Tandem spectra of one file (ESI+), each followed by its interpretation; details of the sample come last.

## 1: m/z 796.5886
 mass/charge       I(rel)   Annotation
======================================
     796.578          156 C45H83NO8P+ (precursor)
     793.597           79
     793.493           23
     792.592           81
     574.132           24
     410.744           22
     209.161           25
     186.070           24
     185.077           83
     184.074         1000 C5H15NO4P+
     126.006           21
     124.996           33
      97.100           26
      86.096           48    C5H12N+
What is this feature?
Ion formula C45H83NO8P+; adduct and structure open. (p = 0.99). RT 13.8 min.

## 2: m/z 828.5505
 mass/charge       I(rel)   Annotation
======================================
     828.547          134 C48H79NO8P+ (precursor)
     825.686           29
     824.652           32
     770.490           37
     769.471           42
     646.486           29
     645.873           25
     645.483           47 C36H70O7P+
     624.510           24
     550.329           38
     499.162           23
     483.479           23
     465.491           26
     186.047           23
     185.081           63   C9H13O4+
     184.073         1000 C5H15NO4P+
     146.980           69
     125.002           80
     120.022           34
     104.107           30
      93.073           23
      87.097           41
Annotation?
C48H79NO8P+; most likely C48H78NO8P as [M+H]+. No structure assigned. Class: Glycerophospholipids. (p = 0.91). RT 10.8 min.

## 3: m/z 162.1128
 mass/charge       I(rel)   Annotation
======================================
     162.112         1000 C7H16NO3+ (precursor)
     145.018           31
     134.986           29
     130.050           35
     118.943           22
     103.039          236 C4H7O3+ (C3H9N lost)
     102.091           49 C5H12NO+ (C2H4O2 lost)
     101.059           34 C5H9O2+ (C2H7NO lost)
      85.027           76
      84.961          113
      82.933           23
Best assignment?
Ion formula C7H16NO3+; adduct and structure open. (p = 1.00). RT 0.3 min.

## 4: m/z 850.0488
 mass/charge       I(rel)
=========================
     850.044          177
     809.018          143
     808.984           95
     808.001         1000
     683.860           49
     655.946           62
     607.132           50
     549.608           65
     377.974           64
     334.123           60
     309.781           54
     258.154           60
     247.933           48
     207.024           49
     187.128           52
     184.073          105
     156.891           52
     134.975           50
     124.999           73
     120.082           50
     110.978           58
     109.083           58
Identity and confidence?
Unknown. RT 9.3 min.

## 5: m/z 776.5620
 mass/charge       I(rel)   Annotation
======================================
     776.567           20 C45H79NO7P+ (precursor)
     773.655           23
     575.508           28
     392.293           42
     385.274           61  C25H37O3+
     185.076           23
     184.074         1000 C5H15NO4P+
     146.982           32
     125.000          116   C2H6O4P+
      86.097           34
What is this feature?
C45H79NO7P+; most likely C45H78NO7P as [M+H]+. No structure assigned. (p = 0.93). RT 12.1 min.

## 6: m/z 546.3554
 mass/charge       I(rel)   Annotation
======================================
     546.356         1000 C28H53NO7P+ (precursor)
     544.339          168
     537.511           32
     537.002           29
     529.345           34
     528.353          104
     526.995           51
     508.499           27
     485.267           84
     481.945           28
     445.208           24
     442.012           27
     340.295           37
     339.299           54
     258.110           49 C8H21NO6P+
     208.866           25
     185.077          108
     184.075          988  C12H10NO+
     166.066           30
     146.983           50
     125.001          104   C2H6O4P+
     104.107          357   C5H14NO+
What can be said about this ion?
C28H53NO7P+; most likely C28H52NO7P as [M+H]+. No structure assigned. (p = 0.91). RT 7.9 min.

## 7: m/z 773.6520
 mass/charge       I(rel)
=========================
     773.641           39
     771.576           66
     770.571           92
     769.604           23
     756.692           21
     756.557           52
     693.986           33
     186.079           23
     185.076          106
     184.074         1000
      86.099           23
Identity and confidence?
Fragments are those of a sphingomyelin. Mass fits SM 39:1;O2, C44H89N2O6P, as [M+H]+. Sum composition; the individual chains are not resolved. RT 11.3 min.

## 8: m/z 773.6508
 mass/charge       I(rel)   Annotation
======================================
     773.657          118 C44H90N2O6P+ (precursor)
     771.606           35
     770.566           52
     769.571           37
     736.052           40
     724.423           32
     693.981           96
     449.942           30
     436.309           46
     435.185           30
     398.343           43  C27H44NO+
     341.935           30
     340.935           33
     317.949           36
     209.062           32
     185.079           88
     184.074         1000 C5H15NO4P+
     176.994           40   C5H6O5P+
     137.135           49
     125.000          109   C2H6O4P+
     124.017           32
      76.934           30
Identity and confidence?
Fragments are those of a sphingomyelin. Mass fits SM 39:1;O2, C44H89N2O6P, as [M+H]+. Sum composition; the individual chains are not resolved. RT 10.4 min.

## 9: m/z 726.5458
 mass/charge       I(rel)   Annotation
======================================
     726.554           73
     663.452           42
     621.204           33
     586.541           38
     585.522           78  C39H69O3+
     543.488           38
     523.648           43
     460.284           48 C23H43NO6P+
     438.525           38
     421.803           46
     397.190           42
     338.285           41   C24H36N+
     337.275          159  C21H37O3+
     329.245           32
     282.299           31
     206.985           37
     199.000           34
     185.075           78
     184.075         1000  C12H10NO+
     167.086           32
     125.001           68
      75.022           39
Identity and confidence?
Best ion formula, uncertain: C41H77NO7P+. Class: Glycerophospholipids. (p = 0.58). RT 11.3 min.

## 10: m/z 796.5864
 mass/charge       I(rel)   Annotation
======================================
     796.587          157 C45H83NO8P+ (precursor)
     794.627           21
     793.594           59
     792.594           44
     185.077           53
     184.074         1000 C5H15NO4P+
     124.999           86   C2H6O4P+
Which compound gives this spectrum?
Ion formula C45H83NO8P+; adduct and structure open. (p = 0.99). RT 13.3 min.

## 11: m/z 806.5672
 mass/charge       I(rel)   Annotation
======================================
     806.572          581 C46H81NO8P+ (precursor)
     749.514           22
     748.487           29
     747.499           29
     625.514           25
     624.505           30
     623.502           98
     602.523           30
     601.511           56
     185.079           51
     184.074         1000 C5H15NO4P+
     146.982          216
     124.999           26
      86.096           45    C5H12N+
What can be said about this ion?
C46H81NO8P+; most likely C46H80NO8P as [M+H]+. No structure assigned. Class: Glycerophospholipids. (p = 0.94). RT 14.6 min.

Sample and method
Species: Homo sapiens
Acquired on: maXis 4G
Preparation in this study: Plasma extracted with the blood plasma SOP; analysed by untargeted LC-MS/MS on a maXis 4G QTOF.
Clinical group: healthy
Material: blood plasma
Title: Nobel twin study blood plasma
Tags: blood, serum, twins, NAFLD, Cirrhosis
